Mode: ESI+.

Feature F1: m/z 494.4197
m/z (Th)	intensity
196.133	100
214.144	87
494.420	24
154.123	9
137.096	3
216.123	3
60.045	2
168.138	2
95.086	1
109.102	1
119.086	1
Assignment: Best ion formula, uncertain: C30H56NO4+. Confidence 0.51. Retention 358 s.
Peak assignments: 154.123 C9H16NO+; 196.133 C11H18NO2+; 214.144 C11H20NO3+; 494.420 C30H56NO4+ (precursor)

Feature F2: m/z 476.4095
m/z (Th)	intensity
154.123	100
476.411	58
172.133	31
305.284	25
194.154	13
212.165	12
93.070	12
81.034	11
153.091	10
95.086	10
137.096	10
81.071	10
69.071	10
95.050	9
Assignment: The ion is C30H54NO3+. Confidence 0.96. Retention 360 s.
Peak assignments: 69.071 C5H9+; 81.034 C5H5O+; 81.071 C6H9+; 93.070 C7H9+; 95.050 C6H7O+; 95.086 C7H11+; 137.096 C9H13O+; 153.091 C9H13O2+; 154.123 C9H16NO+; 172.133 C9H18NO2+; 194.154 C12H20NO+; 212.165 C12H22NO2+; 305.284 C21H37O+; 476.411 C30H54NO3+ (precursor)

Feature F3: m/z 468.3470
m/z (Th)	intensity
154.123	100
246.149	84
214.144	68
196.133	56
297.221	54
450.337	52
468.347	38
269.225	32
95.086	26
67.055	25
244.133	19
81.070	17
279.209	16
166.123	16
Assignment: Best ion formula, uncertain: C30H46NO3+. Confidence 0.85. Retention 366 s.
Peak assignments: 67.055 C5H7+; 81.070 C6H9+; 95.086 C7H11+; 154.123 C9H16NO+; 166.123 C10H16NO+; 196.133 C11H18NO2+; 214.144 C11H20NO3+; 244.133 C15H18NO2+; 246.149 C15H20NO2+; 297.221 C21H29O+; 450.337 C30H44NO2+ (H2O lost); 468.347 C30H46NO3+ (precursor)

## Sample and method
Organism: Homo sapiens
MS platform: Q Exactive
Sample: time: visit T3; material: feces; extract: methanol-water (1:1); clinical group: rheumatoid arthritis; treatment: anti-inflammatory diet; method: C18 reverse phase, ESI positive, Q Exactive
Project: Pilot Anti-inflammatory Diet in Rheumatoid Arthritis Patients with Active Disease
